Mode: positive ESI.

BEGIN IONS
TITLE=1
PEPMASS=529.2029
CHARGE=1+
129.102 6 C6H13N2O+
130.065 5 C9H8N+
136.076 4
144.081 17 C10H10N+
156.081 6 C11H10N+
168.081 3
175.119 6
183.092 3
188.071 16 C11H10NO2+
202.086 8 C12H12NO2+
205.097 3
217.097 16 C12H13N2O2+
228.087 3
229.098 100 C13H13N2O2+
230.101 10
247.108 4
256.082 3
258.113 7 C15H16NO3+
271.108 6 C15H15N2O3+
276.048 7
276.124 14 C15H18NO4+
283.108 4
288.203 3
296.092 6
303.134 5 C16H19N2O4+
313.119 8
314.102 7
331.130 13 C17H19N2O5+
332.113 22 C17H18NO6+
333.116 3
349.140 53 C17H21N2O6+
350.144 4
438.176 6 C21H28NO9+ (C2H5NO3 lost)
493.182 4
494.167 5 C23H28NO11+ (H2O + NH3 lost)
511.193 5 C23H31N2O11+ (H2O lost)
END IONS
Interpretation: C23H33N2O12+; most likely C23H32N2O12 as [M+H]+. No structure assigned. Estimated probability 0.97. Elutes at 1.1 min.

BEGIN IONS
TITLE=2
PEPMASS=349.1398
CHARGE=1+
103.039 22 C4H7O3+
130.065 15 C9H8N+
139.039 19 C7H7O3+
144.081 23 C10H10N+
146.060 15 C9H8NO+
146.081 33 C6H12NO3+
156.081 21 C11H10N+
164.071 22 C9H10NO2+
166.087 39 C9H12NO2+
167.034 17 C8H7O4+
188.071 58 C11H10NO2+
192.066 25 C10H10NO3+
194.082 12 C10H12NO3+
202.086 28 C12H12NO2+
210.076 100 C10H12NO4+
211.080 23
212.092 20 C10H14NO4+
228.087 19 C10H14NO5+
229.098 78 C13H13N2O2+
238.071 21 C11H12NO5+
251.996 28
256.082 20 C11H14NO6+ (C6H7N lost)
258.113 36 C15H16NO3+ (C2H5NO3 lost)
259.082 12
263.996 18
270.098 12 C12H16NO6+ (C5H5N lost)
276.124 33 C15H18NO4+ (C2H3NO2 lost)
284.113 20 C13H18NO6+ (C4H3N lost)
286.129 22
303.134 13 C16H19N2O4+ (CH2O2 lost)
312.108 19
325.996 17
330.119 64
331.125 31
332.113 74 C17H18NO6+ (NH3 lost)
349.139 43 precursor
END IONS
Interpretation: Composition C17H21N2O6+; not identified further. Estimated probability 0.99. Elutes at 1.1 min.

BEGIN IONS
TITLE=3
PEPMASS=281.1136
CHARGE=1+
103.054 2 C8H7+
120.081 88 C8H10N+ phenylalanine immonium
121.084 4
130.065 3 C9H8N+
131.049 4 C9H7O+
136.076 6
149.060 3 C9H9O2+
165.055 3
166.086 100 C9H12NO2+
167.090 5
172.076 2 C11H10NO+
175.087 18 C10H11N2O+
182.081 5
189.102 5 C11H13N2O+ (C2H4O4 lost)
190.086 2 C11H12NO2+ (C2H5NO3 lost)
193.930 5
200.071 28 C12H10NO2+ (CH7NO3 lost)
201.074 2
207.076 3
211.941 3
216.123 3
217.097 8 C12H13N2O2+ (CH2O2 + H2O lost)
218.082 7 C12H12NO3+ (CH5NO2 lost)
221.092 19 C11H13N2O3+ (C2H4O2 lost)
228.066 3 C13H10NO3+ (2 H2O + NH3 lost)
234.113 3
235.108 77 C12H15N2O3+ (CH2O2 lost)
236.112 5
237.160 3
244.118 4
245.092 4 C13H13N2O3+ (2 H2O lost)
246.076 20 C13H12NO4+ (H2O + NH3 lost)
262.129 9
263.103 5 C13H15N2O4+ (H2O lost)
264.087 2 C13H14NO5+ (NH3 lost)
281.113 19 precursor
END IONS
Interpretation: Putatively Asp-Phe (C13H16N2O5, [M+H]+): NC(CC(=O)O)C(O)=NC(Cc1ccccc1)C(=O)O. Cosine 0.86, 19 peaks. Elutes at 1.1 min.

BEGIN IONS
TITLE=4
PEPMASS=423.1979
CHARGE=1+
110.060 6 C6H8NO+
111.044 5 C6H7O2+
128.107 52 C7H14NO+
129.102 4 C6H13N2O+
130.050 6 C5H8NO3+
132.102 12 C6H14NO2+
148.061 9 C5H10NO4+
176.071 8 C10H10NO2+
194.081 5 C10H12NO3+
198.113 9 C10H16NO3+
208.061 52 C10H10NO4+
220.061 5 C11H10NO4+
226.071 9 C10H12NO5+
238.071 19
239.139 4 C12H19N2O3+
243.134 5 C11H19N2O4+
244.118 23 C11H18NO5+
249.156 9
256.082 20
257.150 6 C12H21N2O4+
261.145 24 C11H21N2O5+
271.129 4 C12H19N2O5+
274.092 4 C11H16NO7+
303.155 44 C13H23N2O6+
304.159 5
307.166 6 C16H23N2O4+
321.145 4 C16H21N2O5+
323.161 4
339.156 100 C16H23N2O6+ (CH8O4 lost)
340.159 14
351.155 15 C17H23N2O6+ (H8O4 lost)
369.166 17 C17H25N2O7+ (3 H2O lost)
387.177 45 C17H27N2O8+ (2 H2O lost)
388.180 5
405.188 13 C17H29N2O9+ (H2O lost)
423.195 14 precursor
END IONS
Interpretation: C17H31N2O10+; most likely C17H30N2O10 as [M+H]+. No structure assigned. Estimated probability 0.98. Elutes at 1.1 min.

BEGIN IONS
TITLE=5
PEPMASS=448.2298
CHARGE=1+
102.055 2
116.071 2
129.102 2
183.149 3
188.071 4
189.124 2
196.097 3
205.098 2
211.144 2
214.108 3
224.092 2
225.124 2
232.118 12 C10H18NO5+
243.134 2
245.165 2
261.160 3
267.134 5 C13H19N2O4+
281.186 2
286.177 4 C13H24N3O4+
291.171 3
297.144 4
301.155 5 C17H21N2O3+
309.181 8 C16H25N2O4+
315.156 2
337.176 4 C17H25N2O5+
345.203 2
364.164 2
364.187 53 C18H26N3O5+ (CH8O4 lost)
365.191 5
376.188 9 C19H26N3O5+ (H8O4 lost)
394.198 22 C19H28N3O6+ (3 H2O lost)
395.201 2
412.208 100 C19H30N3O7+ (2 H2O lost)
413.211 15
430.219 6 C19H32N3O8+ (H2O lost)
448.236 4
END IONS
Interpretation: C19H34N3O9+; most likely C19H33N3O9 as [M+H]+. No structure assigned. Likely class: Carboxylic acids and derivatives. Estimated probability 0.96. Elutes at 1.2 min.

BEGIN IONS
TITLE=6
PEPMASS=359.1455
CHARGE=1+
115.039 4
116.071 20 C5H10NO2+
127.039 7 C6H7O3+
129.102 8 C6H13N2O+
133.061 3
140.071 11 C7H10NO2+
145.050 14 C6H9O4+
147.092 6 C9H11N2+
152.071 3
163.060 4
166.087 2
180.066 4 C9H10NO3+
183.149 15 C10H19N2O+
184.097 100 C9H14NO3+
184.153 3
185.101 6
198.076 3
199.108 13 C9H15N2O3+
210.076 5 C10H12NO4+
211.145 3
212.092 89 C10H14NO4+
213.095 7
224.056 5 C10H10NO5+
225.124 5 C11H17N2O3+
226.071 5 C10H12NO5+
227.103 13 C10H15N2O4+
243.134 5 C11H19N2O4+
244.082 3
245.114 9 C10H17N2O5+
261.145 4
277.082 3
295.130 4
313.139 6 C14H21N2O6+ (CH2O2 lost)
323.124 11 C15H19N2O6+ (2 H2O lost)
341.135 31 C15H21N2O7+ (H2O lost)
342.137 4
END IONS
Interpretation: C15H23N2O8+; most likely C15H22N2O8 as [M+H]+. No structure assigned. Estimated probability 0.98. Elutes at 1.2 min.

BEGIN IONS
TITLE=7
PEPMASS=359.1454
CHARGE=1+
102.055 2
115.039 5 C5H7O3+
116.071 12 C5H10NO2+
122.060 2
127.039 3
129.102 3
130.050 2
138.091 3
140.071 2
145.050 7 C6H9O4+
147.092 2
148.061 4
166.086 2
183.149 37 C10H19N2O+
184.061 4 C8H10NO4+
184.097 100 C9H14NO3+
184.153 6
185.100 6
194.081 2
198.076 2
199.108 4 C9H15N2O3+
211.144 14 C11H19N2O2+
212.092 74 C10H14NO4+
212.148 2
213.096 6
225.124 3
226.071 4
227.103 5 C10H15N2O4+
243.134 2
245.113 8 C10H17N2O5+
261.145 5 C11H21N2O5+ (C4H2O3 lost)
295.129 3
313.140 4 C14H21N2O6+ (CH2O2 lost)
323.124 11 C15H19N2O6+ (2 H2O lost)
341.135 36 C15H21N2O7+ (H2O lost)
342.138 4
END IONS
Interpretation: C15H23N2O8+; most likely C15H22N2O8 as [M+H]+. No structure assigned. Estimated probability 0.99. Elutes at 1.3 min.

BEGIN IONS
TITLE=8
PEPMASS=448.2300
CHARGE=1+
110.072 2
116.071 2
129.102 3
136.076 2
183.149 3
196.097 3
205.097 2
211.144 3
214.107 5 C10H16NO4+
224.092 2
226.119 2
232.118 8 C10H18NO5+
249.123 3
251.103 2
261.124 3
261.160 3
263.176 3
267.134 6 C13H19N2O4+
279.135 2
286.176 7 C13H24N3O4+
291.170 4
296.160 2
297.145 3
301.155 6 C17H21N2O3+
309.181 8 C16H25N2O4+
337.176 4 C17H25N2O5+
348.193 2
364.187 55 C18H26N3O5+ (CH8O4 lost)
365.191 7
376.187 10 C19H26N3O5+ (H8O4 lost)
394.198 25 C19H28N3O6+ (3 H2O lost)
395.201 4
412.208 100 C19H30N3O7+ (2 H2O lost)
412.238 2
413.212 13
430.219 5 C19H32N3O8+ (H2O lost)
END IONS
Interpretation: C19H34N3O9+; most likely C19H33N3O9 as [M+H]+. No structure assigned. Estimated probability 0.96. Elutes at 1.4 min.

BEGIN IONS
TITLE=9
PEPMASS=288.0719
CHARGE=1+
102.055 8 C4H8NO2+
112.039 3
113.023 23 C5H5O3+
124.039 8 C6H6NO2+
126.055 2
130.050 97 C5H8NO3+
131.053 3
134.060 12 C8H8NO+
140.034 4
144.102 2
148.061 26 C5H10NO4+
150.055 9 C8H8NO2+
152.071 4 C8H10NO2+
156.066 64 C7H10NO3+
157.069 3
158.045 11 C6H8NO4+
162.055 9 C9H8NO2+
178.050 9 C9H8NO3+
180.066 32 C9H10NO3+
181.069 2
183.149 2
184.153 4
196.061 8 C9H10NO4+ (C2H4O4 lost)
196.097 2
197.129 4
198.076 3
206.045 9 C10H8NO4+ (CH6O4 lost)
208.061 2
224.056 100 C10H10NO5+ (CH2O2 + H2O lost)
224.092 3
225.059 6
225.124 2
226.071 4 C10H12NO5+ (CH2O3 lost)
242.066 20 C10H12NO6+ (CH2O2 lost)
270.061 3
288.072 6 precursor
END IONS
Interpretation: Composition C11H14NO8+; not identified further. Likely class: Carboxylic acids and derivatives. Estimated probability 1.00. Elutes at 1.5 min.

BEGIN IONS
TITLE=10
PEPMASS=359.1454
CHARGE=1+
102.055 8 C4H8NO2+
115.039 5 C5H7O3+
116.071 27 C5H10NO2+
118.086 4
127.039 3
129.102 4
130.050 6 C5H8NO3+
134.045 5 C4H8NO4+
145.050 6 C6H9O4+
148.061 7 C5H10NO4+
166.061 5
183.149 33 C10H19N2O+
184.061 4 C8H10NO4+
184.097 100 C9H14NO3+
184.153 6
185.100 8
197.129 8 C10H17N2O2+
198.076 4
199.108 3
211.108 8 C10H15N2O3+
211.144 12 C11H19N2O2+
212.092 75 C10H14NO4+
213.096 5
216.087 2
226.071 4 C10H12NO5+
227.103 4 C10H15N2O4+
245.114 7 C10H17N2O5+
261.145 6 C11H21N2O5+ (C4H2O3 lost)
270.098 3
278.122 4
284.113 4
295.129 3
313.140 5 C14H21N2O6+ (CH2O2 lost)
323.124 12 C15H19N2O6+ (2 H2O lost)
341.135 34 C15H21N2O7+ (H2O lost)
342.137 4
END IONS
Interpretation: C15H23N2O8+; most likely C15H22N2O8 as [M+H]+. No structure assigned. Likely class: Carboxylic acids and derivatives. Estimated probability 0.99. Elutes at 1.5 min.

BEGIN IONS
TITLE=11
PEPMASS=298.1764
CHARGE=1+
100.076 3
110.071 1
111.092 2
116.034 5 C4H6NO3+
116.071 2
136.076 1
152.071 1
163.042 2
166.086 1
167.082 7 C8H11N2O2+
167.154 100 C10H19N2+
168.158 7
178.086 2
195.149 90 C11H19N2O+
196.153 8
200.092 5 C9H14NO4+ (C5H10N2 lost)
201.124 36 C9H17N2O3+ (C5H7NO lost)
202.127 2
206.081 2
211.058 1
211.144 5 C11H19N2O2+ (C3H5NO2 lost)
223.144 73 C12H19N2O2+ (C2H5NO2 lost)
224.148 5
227.089 2
234.076 2
234.113 3
252.087 3
252.123 1
253.068 2
254.100 14
263.103 1
275.118 2
279.134 2
280.119 4
280.166 2
298.176 83 precursor
END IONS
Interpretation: Ion formula probably C14H24N3O4+. Estimated probability 0.52. Elutes at 1.5 min.

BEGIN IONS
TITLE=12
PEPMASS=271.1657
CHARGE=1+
112.076 100 C6H10NO+
112.112 3
113.079 4
128.107 1
130.050 3
131.049 1
131.053 1
139.087 8 C7H11N2O+
142.050 2
156.066 3
157.069 3
163.087 1
174.113 13 C8H16NO3+ (C5H7NO lost)
180.066 1
183.077 14 C8H11N2O3+ (C5H12O lost)
183.113 2
211.071 2
211.108 1
211.144 1
212.056 2
224.056 3
225.059 3
225.160 13 C12H21N2O2+ (CH2O2 lost)
228.171 2
229.082 72
230.086 5
253.082 2
253.155 5 C13H21N2O3+ (H2O lost)
254.150 1
271.165 63 precursor
END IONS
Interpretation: C13H23N2O4+; most likely C13H22N2O4 as [M+H]+. No structure assigned. Likely class: Carboxylic acids and derivatives. Estimated probability 0.98. Elutes at 1.5 min.

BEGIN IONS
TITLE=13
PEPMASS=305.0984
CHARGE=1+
102.055 4
113.023 7 C5H5O3+
116.071 2
124.039 3
130.050 92 C5H8NO3+
131.053 3
134.060 4
146.081 2
148.061 21 C5H10NO4+
150.055 3
156.066 73 C7H10NO3+
157.069 4
158.045 8 C6H8NO4+
162.055 5 C9H8NO2+
178.050 3
180.066 26 C9H10NO3+
196.061 5 C9H10NO4+
198.076 8 C9H12NO4+
206.045 3
208.061 5 C10H10NO4+ (CH7NO4 lost)
212.092 11 C10H14NO4+ (CH3NO4 lost)
213.095 3
224.056 100 C10H10NO5+ (CH7NO3 lost)
225.059 7
226.071 16 C10H12NO5+ (CH5NO3 lost)
242.066 48 C10H12NO6+ (CH5NO2 lost)
243.070 3
244.082 1
252.051 6 C11H10NO6+ (2 H2O + NH3 lost)
263.137 2
270.061 37 C11H12NO7+ (H2O + NH3 lost)
271.065 3
286.129 4
287.140 2
288.072 83 C11H14NO8+ (NH3 lost)
289.075 7
END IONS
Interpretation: C11H17N2O8+; most likely C11H13NO8 as [M+NH4]+. No structure assigned. Estimated probability 0.94. Elutes at 1.6 min.

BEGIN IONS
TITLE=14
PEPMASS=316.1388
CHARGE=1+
114.091 4 C6H12NO+
116.071 20 C5H10NO2+
129.102 3
130.065 2 C9H8N+
132.102 5 C6H14NO2+
140.034 4 C6H6NO3+
142.032 2
146.060 4 C9H8NO+
154.086 12 C8H12NO2+
166.086 14 C9H12NO2+
169.134 4
171.149 3
172.097 16 C8H14NO3+
173.129 11
184.097 7 C9H14NO3+
185.056 6
197.129 4
201.123 3
212.092 17 C10H14NO4+
215.139 4
224.055 3
224.092 3 C11H14NO4+ (C3H8O3 lost)
230.082 4 C13H12NO3+ (CH10O4 lost)
250.108 33 C13H16NO4+ (CH6O3 lost)
251.111 3
253.119 3
254.118 4
262.108 26 C14H16NO4+ (3 H2O lost)
268.118 7 C13H18NO5+ (CH4O2 lost)
270.061 12
271.166 4
280.118 41 C14H18NO5+ (2 H2O lost)
281.121 5
298.129 41 C14H20NO6+ (H2O lost)
299.133 3
316.139 100 precursor
END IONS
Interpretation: Ion formula probably C14H22NO7+. Estimated probability 0.52. Elutes at 1.6 min.

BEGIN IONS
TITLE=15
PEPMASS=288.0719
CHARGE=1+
102.055 7 C4H8NO2+
112.039 3
113.023 24 C5H5O3+
114.055 2
124.039 9 C6H6NO2+
128.071 2
128.107 2
130.050 100 C5H8NO3+
130.086 5
131.053 4
134.060 14 C8H8NO+
140.034 4
148.061 28 C5H10NO4+
150.055 9 C8H8NO2+
152.071 3
156.066 71 C7H10NO3+
157.069 3
158.045 12 C6H8NO4+
162.055 10 C9H8NO2+
178.050 10 C9H8NO3+
180.066 34 C9H10NO3+
181.069 2
196.061 10 C9H10NO4+ (C2H4O4 lost)
198.076 3
206.045 8 C10H8NO4+ (CH6O4 lost)
208.061 2
224.056 100 C10H10NO5+ (CH2O2 + H2O lost)
225.059 8
226.071 3
229.082 3
242.066 24 C10H12NO6+ (CH2O2 lost)
269.101 8
270.061 5 C11H12NO7+ (H2O lost)
270.104 2
271.093 2
288.072 6 precursor
END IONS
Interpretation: Composition C11H14NO8+; not identified further. Estimated probability 1.00. Elutes at 1.6 min.

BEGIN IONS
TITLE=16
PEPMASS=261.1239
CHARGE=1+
102.055 3 C4H8NO2+
107.049 8 C7H7O+
113.024 1
113.071 1
120.066 3 C4H10NO3+
120.081 1
128.107 2
129.066 1
130.050 1
130.065 1
132.081 2 C9H10N+
132.102 9
136.076 47 C8H10NO+
137.079 2
147.044 4 C9H7O2+
154.050 1
154.074 2
155.082 9 C7H11N2O2+
168.066 1
169.086 2 C9H13O3+ (C5H4N2 lost)
170.045 2
187.087 1
188.071 6 C11H10NO2+ (C3H7NO lost)
188.107 1
196.061 2
197.129 15
198.076 2
198.132 1
205.098 3 C11H13N2O2+ (C3H4O lost)
214.071 1
216.114 3
225.124 1
233.129 9 C13H17N2O2+ (CO lost)
243.115 2
243.134 9
261.124 100 precursor
END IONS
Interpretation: Composition C14H17N2O3+; not identified further. Estimated probability 1.00. Elutes at 1.7 min.

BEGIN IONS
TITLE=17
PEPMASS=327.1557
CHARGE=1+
112.076 21 C6H10NO+
116.071 4 C5H10NO2+
118.065 3 C8H8N+
118.086 7 C5H12NO2+
127.039 3 C6H7O3+
133.086 3 C6H13O3+
140.071 3 C7H10NO2+
153.139 19 C9H17N2+
154.142 3
164.071 8 C9H10NO2+
181.097 10 C9H13N2O2+
181.134 16 C10H17N2O+
182.137 3
183.149 11 C10H19N2O+
196.061 3 C9H10NO4+
209.092 6 C10H13N2O3+
209.129 22 C11H17N2O2+
210.132 4
211.144 4 C11H19N2O2+
225.160 11 C12H21N2O2+
229.155 14 C11H21N2O3+ (C4H2O3 lost)
230.159 3
234.040 3
235.044 3
235.144 3 C13H19N2O2+ (C2H4O4 lost)
253.155 3 C13H21N2O3+ (C2H2O3 lost)
263.139 4 C14H19N2O3+ (CH2O2 + H2O lost)
281.150 41 C14H21N2O4+ (CH2O2 lost)
282.153 3
283.176 3
292.060 4
292.118 4 C15H18NO5+ (H2O + NH3 lost)
309.145 35 C15H21N2O5+ (H2O lost)
310.129 5 C15H20NO6+ (NH3 lost)
310.148 4
327.155 100 precursor
END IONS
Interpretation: C15H23N2O6+; most likely C15H22N2O6 as [M+H]+. No structure assigned. Estimated probability 0.72. Elutes at 1.7 min.

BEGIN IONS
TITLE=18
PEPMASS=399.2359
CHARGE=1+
112.087 1
116.071 1
132.102 2
208.108 1
209.092 4 C10H13N2O3+
226.119 1
229.155 1
240.146 3 C10H18N5O2+
251.114 5 C11H15N4O3+
268.141 11 C11H18N5O3+
269.125 1
269.144 1
271.177 1
286.151 65 C11H20N5O4+
287.155 5
315.134 2
339.203 1
365.183 1
382.209 1
399.235 100 precursor
END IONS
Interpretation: C17H31N6O5+; most likely C17H30N6O5 as [M+H]+. No structure assigned. Estimated probability 0.97. Elutes at 1.7 min.

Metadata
Organism or sample type: Streptomyces sp. OK210
MS platform: Q Exactive
Method: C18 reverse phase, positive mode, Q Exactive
Material: culture supernatant
Medium: R2A
Strain: Streptomyces sp. OK210
Extract: methanol-water (1:1)
Project: Populus trees 153 microbial isolates
